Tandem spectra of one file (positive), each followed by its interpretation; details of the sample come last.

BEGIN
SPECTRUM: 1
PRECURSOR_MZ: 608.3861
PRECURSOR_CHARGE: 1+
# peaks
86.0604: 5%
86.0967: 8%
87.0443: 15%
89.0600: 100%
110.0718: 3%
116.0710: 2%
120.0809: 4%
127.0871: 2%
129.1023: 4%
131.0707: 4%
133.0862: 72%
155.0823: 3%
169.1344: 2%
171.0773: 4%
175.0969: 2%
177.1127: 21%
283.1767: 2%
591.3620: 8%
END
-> Composition C26H58NO14+; not identified further. Class: Organooxygen compounds. Eluted at 2.3 min.
Peaks:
- 591.3620 C26H55O14+ loss of NH3
- 177.1127 C8H17O4+
- 133.0862 C6H13O3+
- 89.0600 C4H9O2+
- 87.0443 C4H7O2+

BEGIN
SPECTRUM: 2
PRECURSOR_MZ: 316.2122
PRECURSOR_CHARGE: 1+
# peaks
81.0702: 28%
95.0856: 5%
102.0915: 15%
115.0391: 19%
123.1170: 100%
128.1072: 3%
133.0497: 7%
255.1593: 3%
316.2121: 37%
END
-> Ion C16H30NO5+, likely [M+H]+ of C16H29NO5; structure open. Eluted at 2.5 min.
Candidates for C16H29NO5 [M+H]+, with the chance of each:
- 16% COC(=O)CCC(=O)OC1CC(C)(C)N(CCO)C(C)(C)C1 (in silico)
- 6% COC(=O)CCC(=O)OCCN1C(C)(C)CC(O)CC1(C)C
- 78% none of these
Peaks:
- 316.2121 precursor
- 133.0497 C5H9O4+ loss of C11H21NO
- 123.1170 C9H15+ loss of C7H15NO5
- 115.0391 C5H7O3+
- 102.0915 C5H12NO+
- 95.0856 C7H11+
- 81.0702 C6H9+

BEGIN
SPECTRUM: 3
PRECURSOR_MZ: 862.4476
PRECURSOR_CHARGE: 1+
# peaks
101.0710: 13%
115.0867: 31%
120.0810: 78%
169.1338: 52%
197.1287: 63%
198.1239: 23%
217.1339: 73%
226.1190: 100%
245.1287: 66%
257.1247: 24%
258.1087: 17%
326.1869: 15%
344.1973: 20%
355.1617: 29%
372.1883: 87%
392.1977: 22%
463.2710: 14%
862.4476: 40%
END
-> Ion C43H60N9O10+, likely [M+H]+ of C43H59N9O10; structure open. Eluted at 2.5 min.
Candidates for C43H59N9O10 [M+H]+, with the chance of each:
- 21% CC(C)C(N)C(=O)N1CCCC1C(=O)NC(Cc1ccccc1)C(=O)NC(Cc1ccccc1)C(=O)N1CCCC1C(=O)NC(CCC(N)=O)C(=O)NC(CCC(N)=O)C(=O)O (in silico)
- 79% none of these
Peaks:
- 862.4476 precursor
- 344.1973 C19H26N3O3+
- 326.1869 C19H24N3O2+
- 258.1087 C10H16N3O5+
- 245.1287 C14H17N2O2+
- 226.1190 C10H16N3O3+
- 217.1339 C13H17N2O+
- 198.1239 C9H16N3O2+
- 197.1287 C10H17N2O2+
- 169.1338 C9H17N2O+
- 120.0810 C8H10N+
- 115.0867 C5H11N2O+
- 101.0710 C4H9N2O+

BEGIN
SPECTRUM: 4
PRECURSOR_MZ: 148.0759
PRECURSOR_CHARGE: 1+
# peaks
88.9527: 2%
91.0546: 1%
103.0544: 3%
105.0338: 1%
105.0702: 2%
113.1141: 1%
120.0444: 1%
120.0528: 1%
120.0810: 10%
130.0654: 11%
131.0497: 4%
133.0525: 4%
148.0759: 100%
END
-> [M+H]+, C9H9NO, C1(C)C(O)=Nc2ccccc21, 3-methyl-2-oxindole [level 2] Ambiguous: Cc1c(O)[nH]c2ccccc12 fits too. Eluted at 2.5 min.
Peaks:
- 148.0759 precursor
- 133.0525 C8H7NO+•
- 131.0497 C9H7O+ loss of NH3
- 130.0654 C9H8N+ loss of H2O
- 120.0810 C8H10N+ loss of CO
- 105.0338 C7H5O+ loss of C2H5N
- 103.0544 C8H7+ loss of CH3NO

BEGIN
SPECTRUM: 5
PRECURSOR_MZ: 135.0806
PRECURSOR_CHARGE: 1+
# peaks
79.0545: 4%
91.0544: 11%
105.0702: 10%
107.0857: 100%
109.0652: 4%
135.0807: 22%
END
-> Composition C9H11O+; not identified further. Eluted at 2.6 min.
Peaks:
- 135.0807 precursor
- 109.0652 C7H9O+ loss of C2H2
- 107.0857 C8H11+ loss of CO
- 105.0702 C8H9+ loss of CH2O
- 91.0544 C7H7+ loss of C2H4O

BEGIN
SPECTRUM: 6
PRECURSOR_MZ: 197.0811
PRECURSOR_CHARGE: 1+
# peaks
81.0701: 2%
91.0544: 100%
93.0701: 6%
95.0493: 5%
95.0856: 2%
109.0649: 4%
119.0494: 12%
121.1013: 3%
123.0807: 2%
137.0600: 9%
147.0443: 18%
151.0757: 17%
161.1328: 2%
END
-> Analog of 4-Hydroxyphenyllactic acid (CC(O)(C(=O)O)c1ccc(O)cc1); mass difference +14.0157, +CH2. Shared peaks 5, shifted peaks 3. That gives C10H12O4 ([M+H]+). The formula is firmer than the structure. Eluted at 2.6 min.
Peaks:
- 151.0757 C9H11O2+ loss of CH2O2
- 147.0443 C9H7O2+ loss of CH6O2
- 137.0600 C8H9O2+ loss of C2H4O2
- 119.0494 C8H7O+ loss of C2H6O3
- 109.0649 C7H9O+ loss of C3H4O3
- 95.0856 C7H11+ loss of C3H2O4
- 95.0493 C6H7O+ loss of C4H6O3
- 91.0544 C7H7+ loss of C3H6O4
- 81.0701 C6H9+ loss of C4H4O4

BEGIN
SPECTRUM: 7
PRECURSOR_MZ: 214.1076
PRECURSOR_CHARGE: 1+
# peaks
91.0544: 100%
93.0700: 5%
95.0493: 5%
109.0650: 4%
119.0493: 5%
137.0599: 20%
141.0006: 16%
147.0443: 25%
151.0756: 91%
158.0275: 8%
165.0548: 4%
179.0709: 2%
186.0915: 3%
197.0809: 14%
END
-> Composition C10H16NO4+; not identified further. Eluted at 2.6 min.
Peaks:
- 197.0809 C10H13O4+ loss of NH3
- 151.0756 C9H11O2+ loss of CH5NO2
- 147.0443 C9H7O2+ loss of CH9NO2
- 137.0599 C8H9O2+ loss of C2H7NO2
- 119.0493 C8H7O+ loss of C2H9NO3
- 95.0493 C6H7O+ loss of C4H9NO3
- 93.0700 C7H9+ loss of C3H7NO4
- 91.0544 C7H7+ loss of C3H9NO4

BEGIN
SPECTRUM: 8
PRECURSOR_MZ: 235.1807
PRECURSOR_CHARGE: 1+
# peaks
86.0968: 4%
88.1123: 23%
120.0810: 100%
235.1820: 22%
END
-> Ion C14H23N2O+, likely [M+H]+ of C14H22N2O; structure open. Class: Carboxylic acids and derivatives. Eluted at 2.7 min.
Peaks:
- 235.1820 precursor
- 120.0810 C8H10N+ loss of C6H13NO
- 88.1123 C5H14N+ loss of C9H9NO
- 86.0968 C5H12N+ loss of C9H11NO

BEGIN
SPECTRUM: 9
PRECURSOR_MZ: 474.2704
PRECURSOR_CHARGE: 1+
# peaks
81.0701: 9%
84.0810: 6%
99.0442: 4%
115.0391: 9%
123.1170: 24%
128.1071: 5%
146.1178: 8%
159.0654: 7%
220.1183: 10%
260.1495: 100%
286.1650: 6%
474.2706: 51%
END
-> Ion C23H40NO9+, likely [M+H]+ of C23H39NO9; structure open. Eluted at 2.7 min.
Candidates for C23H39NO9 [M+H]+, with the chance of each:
- 22% COC(=O)CCC(=O)OCCOCCN1C(C)(C)CC(OC(=O)CCC(=O)OC)CC1(C)C (in silico)
- 78% none of these
Peaks:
- 474.2706 precursor
- 286.1650 C14H24NO5+ loss of C9H16O4
- 260.1495 C12H22NO5+
- 220.1183 C9H18NO5+
- 159.0654 C7H11O4+
- 146.1178 C7H16NO2+
- 128.1071 C7H14NO+
- 123.1170 C9H15+
- 115.0391 C5H7O3+
- 84.0810 C5H10N+
- 81.0701 C6H9+

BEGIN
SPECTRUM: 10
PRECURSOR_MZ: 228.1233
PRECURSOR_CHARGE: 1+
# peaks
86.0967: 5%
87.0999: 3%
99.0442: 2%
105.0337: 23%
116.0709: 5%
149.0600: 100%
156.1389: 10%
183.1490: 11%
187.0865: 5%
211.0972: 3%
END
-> Composition C11H18NO4+; not identified further. Class: Benzene and substituted derivatives. Eluted at 2.7 min.
Peaks:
- 156.1389 C9H18NO+ loss of C2O3
- 149.0600 C9H9O2+ loss of C2H9NO2
- 105.0337 C7H5O+ loss of C4H13NO3

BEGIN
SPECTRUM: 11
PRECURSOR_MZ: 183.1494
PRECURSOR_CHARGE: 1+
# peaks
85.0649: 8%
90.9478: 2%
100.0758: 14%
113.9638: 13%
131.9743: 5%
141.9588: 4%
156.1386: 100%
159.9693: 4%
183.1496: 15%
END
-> Ion C10H19N2O+, likely [M+H]+ of C10H18N2O; structure open. Eluted at 2.7 min.
Peaks:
- 183.1496 precursor
- 156.1386 C9H18NO+ loss of HCN
- 100.0758 C5H10NO+ loss of C5H9N
- 85.0649 C5H9O+ loss of C5H10N2

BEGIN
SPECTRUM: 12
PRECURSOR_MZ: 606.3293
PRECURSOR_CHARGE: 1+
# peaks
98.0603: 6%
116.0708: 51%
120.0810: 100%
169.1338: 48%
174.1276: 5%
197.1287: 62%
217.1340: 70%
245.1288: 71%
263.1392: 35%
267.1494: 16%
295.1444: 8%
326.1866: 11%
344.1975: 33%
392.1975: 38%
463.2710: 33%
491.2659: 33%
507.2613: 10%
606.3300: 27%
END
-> Ion C33H44N5O6+, likely [M+H]+ of C33H43N5O6; structure open. Eluted at 2.8 min.
Candidates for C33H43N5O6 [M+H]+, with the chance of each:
- 22% CC(C)C(N)C(=O)N1CCCC1C(=O)NC(Cc1ccccc1)C(=O)NC(Cc1ccccc1)C(=O)N1CCCC1C(=O)O (in silico)
- 78% none of these
Peaks:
- 606.3300 precursor
- 507.2613 C28H35N4O5+ loss of C5H9NO
- 491.2659 C28H35N4O4+ loss of C5H9NO2
- 463.2710 C27H35N4O3+ loss of C6H9NO3
- 392.1975 C23H26N3O3+
- 344.1975 C19H26N3O3+
- 326.1866 C19H24N3O2+
- 295.1444 C18H19N2O2+
- 267.1494 C17H19N2O+
- 263.1392 C14H19N2O3+
- 245.1288 C14H17N2O2+
- 217.1340 C13H17N2O+
- 197.1287 C10H17N2O2+
- 174.1276 C12H16N+
- 169.1338 C9H17N2O+
- 120.0810 C8H10N+
- 116.0708 C5H10NO2+
- 98.0603 C5H8NO+

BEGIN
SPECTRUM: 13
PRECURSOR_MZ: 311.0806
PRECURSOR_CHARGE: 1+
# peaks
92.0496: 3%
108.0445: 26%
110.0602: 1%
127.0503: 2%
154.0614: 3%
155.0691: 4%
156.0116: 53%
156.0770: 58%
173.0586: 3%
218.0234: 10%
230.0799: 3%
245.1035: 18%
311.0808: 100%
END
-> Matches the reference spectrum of Sulfadimethoxine. Formula C12H14N4O4S, ion [M+H]+, structure COc1cc(NS(=O)(=O)c2ccc(N)cc2)nc(OC)n1. Eluted at 2.9 min.
Peaks:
- 311.0808 precursor
- 245.1035 C12H13N4O2+ loss of H2O2S
- 218.0234 C6H8N3O4S+ (*S(=O)(=O)Nc1cc(OC)nc(OC)n1)
- 156.0770 C6H10N3O2+ (*Nc1cc(OC)nc(OC)n1)
- 156.0116 C6H6NO2S+ (*S(=O)(=O)c1ccc(N)cc1)
- 154.0614 C6H8N3O2+ (*Nc1cc(OC)nc(OC)n1)
- 127.0503 C5H7N2O2+ loss of C7H8N2O2S
- 110.0602 C6H8NO+
- 108.0445 C6H6NO+
- 92.0496 C6H6N+ (*c1ccc(N)cc1)

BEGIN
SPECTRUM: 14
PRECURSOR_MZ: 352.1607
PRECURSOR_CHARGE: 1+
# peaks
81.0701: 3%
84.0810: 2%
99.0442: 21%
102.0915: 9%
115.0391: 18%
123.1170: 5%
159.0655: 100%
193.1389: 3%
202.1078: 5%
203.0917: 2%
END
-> Ion C14H26NO9+, likely [M+NH4]+ of C14H22O9; structure open. Eluted at 2.9 min.
Candidates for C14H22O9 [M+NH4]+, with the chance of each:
- 20% COC(=O)CCC(=O)OCCOCCOC(=O)CCC(=O)OC (in silico)
- 7% CC(=O)OC(C)C(=O)OCCOCCOC(=O)C(C)OC(C)=O
- 73% none of these
Peaks:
- 202.1078 C9H16NO4+ loss of C5H10O5
- 159.0655 C7H11O4+ loss of C7H15NO5
- 123.1170 C9H15+
- 115.0391 C5H7O3+
- 99.0442 C5H7O2+

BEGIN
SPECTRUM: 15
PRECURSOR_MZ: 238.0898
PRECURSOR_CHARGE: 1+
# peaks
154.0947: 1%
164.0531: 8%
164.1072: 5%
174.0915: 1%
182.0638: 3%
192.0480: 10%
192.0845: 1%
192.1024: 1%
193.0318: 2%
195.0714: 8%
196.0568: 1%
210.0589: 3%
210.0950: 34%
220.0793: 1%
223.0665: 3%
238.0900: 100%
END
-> Ion C12H16NO2S+, likely [M+H]+ of C12H15NO2S; structure open. Eluted at 3.0 min.
Peaks:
- 238.0900 precursor
- 210.0950 C11H16NOS+ loss of CO
- 210.0589 C10H12NO2S+ loss of C2H4
- 195.0714 C10H13NOS+•
- 193.0318 C10H9O2S+ loss of C2H7N
- 192.0480 C10H10NOS+ loss of C2H6O
- 182.0638 C9H12NOS+ loss of C3H4O
- 164.1072 C10H14NO+ loss of C2H2OS
- 164.0531 C9H10NS+ loss of C3H6O2

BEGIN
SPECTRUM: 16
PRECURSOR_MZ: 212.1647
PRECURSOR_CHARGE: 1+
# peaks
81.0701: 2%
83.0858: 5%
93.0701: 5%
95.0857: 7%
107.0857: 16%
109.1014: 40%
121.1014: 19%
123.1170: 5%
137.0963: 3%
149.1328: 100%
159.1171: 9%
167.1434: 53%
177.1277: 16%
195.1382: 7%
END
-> Composition C12H22NO2+; not identified further. Eluted at 3.0 min.
Peaks:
- 195.1382 C12H19O2+ loss of NH3
- 177.1277 C12H17O+ loss of H2O + NH3
- 167.1434 C11H19O+ loss of CH3NO
- 159.1171 C12H15+ loss of 2 H2O + NH3
- 149.1328 C11H17+ loss of CH5NO2
- 123.1170 C9H15+ loss of C3H7NO2
- 121.1014 C9H13+ loss of C3H9NO2
- 109.1014 C8H13+ loss of C4H9NO2
- 107.0857 C8H11+ loss of C4H11NO2
- 95.0857 C7H11+ loss of C5H11NO2
- 93.0701 C7H9+ loss of C5H13NO2
- 83.0858 C6H11+ loss of C6H11NO2

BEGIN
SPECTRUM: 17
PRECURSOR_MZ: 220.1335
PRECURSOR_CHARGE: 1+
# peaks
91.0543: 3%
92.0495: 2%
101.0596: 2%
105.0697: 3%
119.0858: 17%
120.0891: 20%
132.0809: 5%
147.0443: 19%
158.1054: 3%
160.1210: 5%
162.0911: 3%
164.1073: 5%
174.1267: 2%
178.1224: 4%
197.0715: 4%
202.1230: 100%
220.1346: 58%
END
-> Ion C13H18NO2+, likely [M+H]+ of C13H17NO2; structure open. Eluted at 3.0 min.
Candidates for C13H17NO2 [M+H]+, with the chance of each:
- 13% N-[4-(2-methylpropyl)phenyl]-2-oxopropanamide, CC(=O)C(=O)Nc1ccc(CC(C)C)cc1
- 87% none of these
Peaks:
- 220.1346 precursor
- 202.1230 C13H16NO+ loss of H2O
- 178.1224 C11H16NO+ loss of C2H2O
- 164.1073 C10H14NO+ loss of C3H4O
- 147.0443 C9H7O2+ loss of C4H11N
- 132.0809 C9H10N+ loss of C4H8O2
- 119.0858 C9H11+ loss of C4H7NO2

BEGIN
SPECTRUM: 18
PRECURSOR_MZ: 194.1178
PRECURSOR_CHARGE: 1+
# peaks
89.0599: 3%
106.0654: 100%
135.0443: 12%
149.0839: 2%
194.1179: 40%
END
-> Ion C11H16NO2+, likely [M+H]+ of C11H15NO2; structure open. Eluted at 3.0 min.
Candidates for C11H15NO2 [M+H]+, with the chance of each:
- 12% ethyl 3-(4-aminophenyl)propanoate, CCOC(=O)CCc1ccc(N)cc1
- 88% none of these
Peaks:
- 194.1179 precursor
- 135.0443 C8H7O2+ loss of C3H9N
- 106.0654 C7H8N+ loss of C4H8O2

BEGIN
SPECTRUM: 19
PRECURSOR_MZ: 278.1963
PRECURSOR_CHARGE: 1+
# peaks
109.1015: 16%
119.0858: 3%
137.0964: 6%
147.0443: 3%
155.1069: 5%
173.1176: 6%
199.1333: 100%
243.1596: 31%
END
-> Composition C13H28NO5+; not identified further. Class: Fatty Acyls. Eluted at 3.0 min.
Peaks:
- 243.1596 C13H23O4+ loss of H2O + NH3
- 199.1333 C11H19O3+ loss of C2H9NO2
- 173.1176 C9H17O3+ loss of C4H11NO2
- 137.0964 C9H13O+ loss of C4H15NO4
- 109.1015 C8H13+ loss of C5H15NO5

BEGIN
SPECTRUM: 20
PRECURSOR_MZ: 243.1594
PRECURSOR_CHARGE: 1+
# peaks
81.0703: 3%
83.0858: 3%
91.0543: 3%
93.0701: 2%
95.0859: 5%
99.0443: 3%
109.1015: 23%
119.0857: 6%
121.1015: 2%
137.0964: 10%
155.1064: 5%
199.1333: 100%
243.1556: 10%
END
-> Composition C13H23O4+; not identified further. Eluted at 3.0 min.
Candidates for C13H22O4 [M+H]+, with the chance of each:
- 26% ethenyl 8-(1,3-dioxolan-2-yl)octanoate, C=COC(=O)CCCCCCCC1OCCO1
- 7% C=COCCOC(=O)CCCCCCCC=O (in silico)
- 4% O=C1CCCCCCC=COCCOCCO1 (in silico)
- 63% none of these
Peaks:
- 199.1333 C11H19O3+ loss of C2H4O
- 155.1064 C9H15O2+ loss of C4H8O2
- 137.0964 C9H13O+ loss of C4H10O3
- 119.0857 C9H11+ loss of C4H12O4
- 109.1015 C8H13+ loss of C5H10O4
- 95.0859 C7H11+ loss of C6H12O4

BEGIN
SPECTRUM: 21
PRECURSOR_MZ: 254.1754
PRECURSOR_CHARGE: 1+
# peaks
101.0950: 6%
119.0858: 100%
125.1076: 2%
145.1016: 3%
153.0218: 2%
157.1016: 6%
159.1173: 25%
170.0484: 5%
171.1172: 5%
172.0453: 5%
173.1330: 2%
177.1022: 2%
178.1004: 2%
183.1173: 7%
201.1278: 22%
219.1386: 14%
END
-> Ion C14H24NO3+, likely [M+NH4]+ of C14H20O3; structure open. Eluted at 3.0 min.
Peaks:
- 219.1386 C14H19O2+ loss of H2O + NH3
- 201.1278 C14H17O+ loss of 2 H2O + NH3
- 183.1173 C14H15+ loss of H9NO3
- 171.1172 C13H15+ loss of CH9NO3
- 159.1173 C12H15+ loss of C2H9NO3
- 157.1016 C12H13+ loss of C2H11NO3
- 119.0858 C9H11+ loss of C5H13NO3

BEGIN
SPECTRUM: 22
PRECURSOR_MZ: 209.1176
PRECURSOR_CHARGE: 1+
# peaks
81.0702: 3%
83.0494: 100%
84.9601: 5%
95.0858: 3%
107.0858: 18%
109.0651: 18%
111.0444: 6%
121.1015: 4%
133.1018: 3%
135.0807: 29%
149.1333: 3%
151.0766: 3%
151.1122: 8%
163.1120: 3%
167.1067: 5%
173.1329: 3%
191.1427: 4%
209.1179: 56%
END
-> Composition C12H17O3+; not identified further. Eluted at 3.0 min.
Peaks:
- 209.1179 precursor
- 167.1067 C10H15O2+ loss of C2H2O
- 151.1122 C10H15O+ loss of C2H2O2
- 135.0807 C9H11O+ loss of C3H6O2
- 111.0444 C6H7O2+ loss of C6H10O
- 109.0651 C7H9O+ loss of C5H8O2
- 107.0858 C8H11+ loss of C4H6O3
- 83.0494 C5H7O+ loss of C7H10O2

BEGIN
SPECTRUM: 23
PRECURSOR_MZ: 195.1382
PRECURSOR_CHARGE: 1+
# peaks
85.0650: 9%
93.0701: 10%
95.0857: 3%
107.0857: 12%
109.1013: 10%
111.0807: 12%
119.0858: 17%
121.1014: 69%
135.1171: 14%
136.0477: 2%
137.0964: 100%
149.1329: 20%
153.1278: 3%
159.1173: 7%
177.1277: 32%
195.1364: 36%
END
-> Composition C12H19O2+; not identified further. Eluted at 3.1 min.
Peaks:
- 195.1364 precursor
- 177.1277 C12H17O+ loss of H2O
- 159.1173 C12H15+ loss of 2 H2O
- 149.1329 C11H17+ loss of CH2O2
- 137.0964 C9H13O+ loss of C3H6O
- 135.1171 C10H15+ loss of C2H4O2
- 121.1014 C9H13+ loss of C3H6O2
- 119.0858 C9H11+ loss of C3H8O2
- 111.0807 C7H11O+ loss of C5H8O
- 109.1013 C8H13+ loss of C4H6O2
- 107.0857 C8H11+ loss of C4H8O2
- 93.0701 C7H9+ loss of C5H10O2
- 85.0650 C5H9O+ loss of C7H10O

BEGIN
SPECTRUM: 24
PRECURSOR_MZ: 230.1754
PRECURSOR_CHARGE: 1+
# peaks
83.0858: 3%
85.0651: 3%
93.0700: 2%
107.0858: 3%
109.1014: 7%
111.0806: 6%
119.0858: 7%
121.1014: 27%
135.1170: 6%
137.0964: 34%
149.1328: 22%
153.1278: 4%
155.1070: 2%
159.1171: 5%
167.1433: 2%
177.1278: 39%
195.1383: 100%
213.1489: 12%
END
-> Ion C12H24NO3+, likely [M+NH4]+ of C12H20O3; structure open. Class: Lactones. Eluted at 3.1 min.
Peaks:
- 213.1489 C12H21O3+ loss of NH3
- 195.1383 C12H19O2+ loss of H2O + NH3
- 177.1278 C12H17O+ loss of 2 H2O + NH3
- 159.1171 C12H15+ loss of H9NO3
- 153.1278 C10H17O+ loss of C2H7NO2
- 149.1328 C11H17+ loss of CH7NO3
- 137.0964 C9H13O+ loss of C3H11NO2
- 135.1170 C10H15+ loss of C2H9NO3
- 121.1014 C9H13+ loss of C3H11NO3
- 119.0858 C9H11+ loss of C3H13NO3
- 111.0806 C7H11O+ loss of C5H13NO2
- 109.1014 C8H13+ loss of C4H11NO3

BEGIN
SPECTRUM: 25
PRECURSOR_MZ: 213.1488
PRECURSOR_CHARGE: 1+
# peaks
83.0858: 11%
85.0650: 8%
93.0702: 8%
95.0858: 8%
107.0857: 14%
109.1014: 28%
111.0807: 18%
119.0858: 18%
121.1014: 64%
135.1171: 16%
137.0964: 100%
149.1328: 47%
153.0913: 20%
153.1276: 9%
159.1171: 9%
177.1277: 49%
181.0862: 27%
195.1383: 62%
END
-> Ion C12H21O3+, likely [M+H]+ of C12H20O3; structure open. Eluted at 3.1 min.
Peaks:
- 195.1383 C12H19O2+ loss of H2O
- 177.1277 C12H17O+ loss of 2 H2O
- 159.1171 C12H15+ loss of 3 H2O
- 153.1276 C10H17O+ loss of C2H4O2
- 153.0913 C9H13O2+ loss of C3H8O
- 149.1328 C11H17+ loss of CH2O2 + H2O
- 137.0964 C9H13O+ loss of C3H8O2
- 135.1171 C10H15+ loss of C2H6O3
- 121.1014 C9H13+ loss of C3H8O3
- 119.0858 C9H11+ loss of C3H10O3
- 111.0807 C7H11O+ loss of C5H10O2
- 109.1014 C8H13+ loss of C4H8O3
- 107.0857 C8H11+ loss of C4H10O3
- 95.0858 C7H11+ loss of C5H10O3
- 93.0702 C7H9+ loss of C5H12O3
- 85.0650 C5H9O+ loss of C7H12O2
- 83.0858 C6H11+ loss of C6H10O3

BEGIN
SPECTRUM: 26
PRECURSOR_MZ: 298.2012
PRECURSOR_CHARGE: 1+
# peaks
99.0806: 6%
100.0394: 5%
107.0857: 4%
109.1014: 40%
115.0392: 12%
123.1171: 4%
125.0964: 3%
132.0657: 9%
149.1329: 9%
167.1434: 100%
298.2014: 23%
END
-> Ion formula probably C16H28NO4+. Eluted at 3.2 min.
Peaks:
- 298.2014 precursor
- 167.1434 C11H19O+ loss of C5H9NO3
- 149.1329 C11H17+ loss of C5H11NO4
- 132.0657 C5H10NO3+ loss of C11H18O
- 115.0392 C5H7O3+ loss of C11H21NO
- 109.1014 C8H13+ loss of C8H15NO4
- 100.0394 C4H6NO2+ loss of C12H22O2
- 99.0806 C6H11O+ loss of C10H17NO3

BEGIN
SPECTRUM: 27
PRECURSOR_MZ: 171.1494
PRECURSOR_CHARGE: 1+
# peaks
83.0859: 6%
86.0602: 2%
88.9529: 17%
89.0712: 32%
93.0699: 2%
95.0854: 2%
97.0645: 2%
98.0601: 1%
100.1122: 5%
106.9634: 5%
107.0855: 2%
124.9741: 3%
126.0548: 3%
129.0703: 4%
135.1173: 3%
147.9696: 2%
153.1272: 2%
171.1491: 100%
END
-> Ion C9H19N2O+, likely [M+H]+ of C9H18N2O; structure open. Eluted at 3.2 min.
Candidates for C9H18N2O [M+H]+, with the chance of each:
- 14% 2-amino-N-cyclohexylpropanamide, CC(N)C(=O)NC1CCCCC1
- 6% 1-Cyclohexyl-3-ethylurea, CCNC(=O)NC1CCCCC1
- 80% none of these
Peaks:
- 171.1491 precursor
- 107.0855 C8H11+ loss of CH8N2O
- 100.1122 C6H14N+ loss of C3H5NO
- 97.0645 C6H9O+ loss of C3H10N2
- 95.0854 C7H11+ loss of C2H8N2O
- 93.0699 C7H9+ loss of C2H10N2O
- 89.0712 C3H9N2O+ loss of C6H10
- 86.0602 C4H8NO+ loss of C5H11N
- 83.0859 C6H11+ loss of C3H8N2O

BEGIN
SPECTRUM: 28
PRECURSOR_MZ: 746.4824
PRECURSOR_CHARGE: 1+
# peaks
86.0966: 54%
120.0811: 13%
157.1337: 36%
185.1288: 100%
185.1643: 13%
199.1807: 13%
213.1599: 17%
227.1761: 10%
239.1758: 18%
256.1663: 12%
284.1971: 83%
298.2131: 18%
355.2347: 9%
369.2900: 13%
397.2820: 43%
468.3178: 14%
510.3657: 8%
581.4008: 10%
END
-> Ion C38H64N7O8+, likely [M+H]+ of C38H63N7O8; structure open. Class: Polypeptides. Eluted at 3.3 min.
Peaks:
- 581.4008 C29H53N6O6+ loss of C9H11NO2
- 510.3657 C26H48N5O5+
- 468.3178 C23H42N5O5+
- 369.2900 C24H37N2O+
- 298.2131 C15H28N3O3+
- 284.1971 C14H26N3O3+
- 256.1663 C12H22N3O3+
- 239.1758 C13H23N2O2+
- 227.1761 C12H23N2O2+
- 213.1599 C11H21N2O2+
- 199.1807 C11H23N2O+
- 185.1643 C10H21N2O+
- 185.1288 C9H17N2O2+
- 157.1337 C8H17N2O+
- 120.0811 C8H10N+
- 86.0966 C5H12N+

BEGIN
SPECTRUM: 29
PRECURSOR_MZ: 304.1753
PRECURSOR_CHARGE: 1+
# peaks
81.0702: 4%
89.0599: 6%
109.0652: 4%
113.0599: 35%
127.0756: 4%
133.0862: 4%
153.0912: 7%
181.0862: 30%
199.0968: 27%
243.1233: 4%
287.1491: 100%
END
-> Ion formula probably C14H26NO6+. Eluted at 3.3 min.
Peaks:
- 287.1491 C14H23O6+ loss of NH3
- 199.0968 C10H15O4+ loss of C4H11NO2
- 153.0912 C9H13O2+ loss of C5H13NO4
- 127.0756 C7H11O2+ loss of C7H15NO4
- 113.0599 C6H9O2+ loss of C8H17NO4
- 109.0652 C7H9O+ loss of C7H17NO5
- 89.0599 C4H9O2+
- 81.0702 C6H9+

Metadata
Species: Homo sapiens
Mass spectrometer: Q Exactive
Study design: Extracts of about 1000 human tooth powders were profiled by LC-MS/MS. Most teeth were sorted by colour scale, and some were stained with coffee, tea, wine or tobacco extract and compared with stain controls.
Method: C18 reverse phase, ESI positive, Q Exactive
Material: tooth powder
Extract: methanol-water (1:1)
Clinical group: no disease reported
Dataset: phase2 1000 teeth
Keywords: Teeth, Stains
Accession: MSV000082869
